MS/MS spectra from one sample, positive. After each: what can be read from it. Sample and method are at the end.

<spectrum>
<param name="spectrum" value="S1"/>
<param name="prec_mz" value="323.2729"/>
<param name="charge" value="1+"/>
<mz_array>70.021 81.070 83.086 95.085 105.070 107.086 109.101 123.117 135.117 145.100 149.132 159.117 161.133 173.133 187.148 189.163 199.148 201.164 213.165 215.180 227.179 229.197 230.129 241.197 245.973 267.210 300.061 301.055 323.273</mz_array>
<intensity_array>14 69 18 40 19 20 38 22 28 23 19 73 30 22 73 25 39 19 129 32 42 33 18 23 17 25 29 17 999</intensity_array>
<label>"" "C6H9+" "C6H11+" "C7H11+" "C8H9+" "C8H11+" "C8H13+" "C9H15+" "C10H15+" "C11H13+" "C11H17+" "C12H15+" "C12H17+" "C13H17+" "C14H19+" "C14H21+" "C15H19+" "C15H21+" "C16H21+" "C16H23+" "C17H23+ (loss of C7H12)" "" "" "" "" "C20H27+ (loss of C4H8)" "" "" "precursor"</label>
</spectrum>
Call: Ion formula C24H35+; adduct and structure open. Observed at 406 s.

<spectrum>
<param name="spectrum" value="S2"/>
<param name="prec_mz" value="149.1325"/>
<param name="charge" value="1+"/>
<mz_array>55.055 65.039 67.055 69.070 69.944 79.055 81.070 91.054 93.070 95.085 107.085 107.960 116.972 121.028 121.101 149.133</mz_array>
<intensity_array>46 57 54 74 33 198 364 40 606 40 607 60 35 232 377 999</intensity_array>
<label>"C4H7+ (loss of C7H10)" "C5H5+ (loss of C6H12)" "C5H7+ (loss of C6H10)" "C5H9+ (loss of C6H8)" "" "C6H7+ (loss of C5H10)" "C6H9+ (loss of C5H8)" "C7H7+ (loss of C4H10)" "C7H9+ (loss of C4H8)" "C7H11+ (loss of C4H6)" "C8H11+ (loss of C3H6)" "" "" "" "C9H13+ (loss of C2H4)" "precursor"</label>
</spectrum>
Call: Ion formula C11H17+; adduct and structure open. Observed at 417 s.

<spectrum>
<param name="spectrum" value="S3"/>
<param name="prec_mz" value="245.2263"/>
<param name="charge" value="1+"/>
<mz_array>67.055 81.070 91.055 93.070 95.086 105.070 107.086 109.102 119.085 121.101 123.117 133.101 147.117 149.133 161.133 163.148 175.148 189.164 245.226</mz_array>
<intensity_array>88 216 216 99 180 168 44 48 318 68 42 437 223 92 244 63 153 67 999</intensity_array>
<label>"C5H7+" "C6H9+" "C7H7+" "C7H9+" "C7H11+" "C8H9+" "C8H11+" "C8H13+" "C9H11+" "C9H13+" "C9H15+" "C10H13+" "C11H15+ (loss of C7H14)" "C11H17+ (loss of C7H12)" "C12H17+ (loss of C6H12)" "C12H19+ (loss of C6H10)" "C13H19+ (loss of C5H10)" "C14H21+ (loss of C4H8)" "precursor"</label>
</spectrum>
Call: Ion formula C18H29+; adduct and structure open. Observed at 429 s.

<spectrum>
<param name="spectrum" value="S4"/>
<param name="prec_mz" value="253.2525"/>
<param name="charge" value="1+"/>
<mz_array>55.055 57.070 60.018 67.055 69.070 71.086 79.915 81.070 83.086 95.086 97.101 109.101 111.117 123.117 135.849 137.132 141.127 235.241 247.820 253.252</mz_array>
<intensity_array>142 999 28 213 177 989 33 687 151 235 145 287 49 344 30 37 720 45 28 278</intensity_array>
<label>"C4H7+" "C4H9+" "" "C5H7+" "C5H9+" "C5H11+" "" "C6H9+" "C6H11+" "C7H11+" "C7H13+" "C8H13+" "C8H15+" "C9H15+" "" "" "C9H17O+" "" "" "precursor"</label>
</spectrum>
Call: Ion formula C17H33O+; adduct and structure open. Class: Fatty Acyls. Observed at 429 s.

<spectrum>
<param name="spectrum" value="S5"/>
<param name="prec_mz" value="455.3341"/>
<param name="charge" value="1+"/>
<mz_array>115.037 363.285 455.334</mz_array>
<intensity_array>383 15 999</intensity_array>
<label>"C3H8NaO3+" "" "precursor"</label>
</spectrum>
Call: Ion formula C24H48NaO6+; adduct and structure open. Observed at 420 s.

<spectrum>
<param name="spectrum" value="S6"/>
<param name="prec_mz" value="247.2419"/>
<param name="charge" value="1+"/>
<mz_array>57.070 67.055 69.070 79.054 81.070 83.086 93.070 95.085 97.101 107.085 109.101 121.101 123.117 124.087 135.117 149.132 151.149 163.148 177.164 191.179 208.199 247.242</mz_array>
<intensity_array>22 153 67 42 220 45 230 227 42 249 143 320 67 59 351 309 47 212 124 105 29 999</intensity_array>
<label>"C4H9+" "C5H7+" "C5H9+" "C6H7+" "C6H9+" "C6H11+" "C7H9+" "C7H11+" "C7H13+" "C8H11+" "C8H13+" "C9H13+" "C9H15+" "" "C10H15+" "C11H17+ (loss of C7H14)" "C11H19+ (loss of C7H12)" "C12H19+ (loss of C6H12)" "C13H21+ (loss of C5H10)" "C14H23+ (loss of C4H8)" "" "precursor"</label>
</spectrum>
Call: Ion formula C18H31+; adduct and structure open. Observed at 413 s.

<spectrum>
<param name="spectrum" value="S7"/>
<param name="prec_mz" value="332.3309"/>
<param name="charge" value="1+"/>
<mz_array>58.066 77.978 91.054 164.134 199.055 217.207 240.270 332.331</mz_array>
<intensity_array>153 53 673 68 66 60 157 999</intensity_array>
<label>"C3H8N+" "" "C7H7+" "" "" "" "C16H34N+ (loss of C7H8)" "precursor"</label>
</spectrum>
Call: [M]+ of C23H42N: Benzyl-dimethyl-tetradecylammonium, CCCCCCCCCCCCCC[N+](C)(C)Cc1ccccc1, or an isomer much like it. Class: Benzene and substituted derivatives. Observed at 427 s.
Candidates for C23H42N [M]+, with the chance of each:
- Benzyl-dimethyl-tetradecylammonium, CCCCCCCCCCCCCC[N+](C)(C)Cc1ccccc1, p=94%
- not listed, p=6%

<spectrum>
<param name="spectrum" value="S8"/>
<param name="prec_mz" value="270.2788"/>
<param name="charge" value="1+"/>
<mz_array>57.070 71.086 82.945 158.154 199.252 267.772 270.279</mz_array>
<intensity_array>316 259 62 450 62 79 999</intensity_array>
<label>"C4H9+" "C5H11+" "" "C9H20NO+" "" "" "precursor"</label>
</spectrum>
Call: Ion C17H36NO+, likely [M+H]+ of C17H35NO; structure open. Observed at 469 s.
Candidates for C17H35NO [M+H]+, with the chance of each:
- N,N-bis(2-ethylhexyl)formamide, CCCCC(CC)CN(C=O)CC(CC)CCCC, p=28%
- N,N-dioctylformamide, CCCCCCCCN(C=O)CCCCCCCC, p=6%
- N-octylnonanamide, CCCCCCCCNC(=O)CCCCCCCC, p=4%
- not listed, p=62%

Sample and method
Species: Rattus
MS platform: Q Exactive
Preparation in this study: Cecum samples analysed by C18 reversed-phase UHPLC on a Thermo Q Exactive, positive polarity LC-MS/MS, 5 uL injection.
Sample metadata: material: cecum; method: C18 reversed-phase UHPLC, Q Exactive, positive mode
Title: SEED - Rat Cecum
Tags: SEED, CMI, rat, cecum
MassIVE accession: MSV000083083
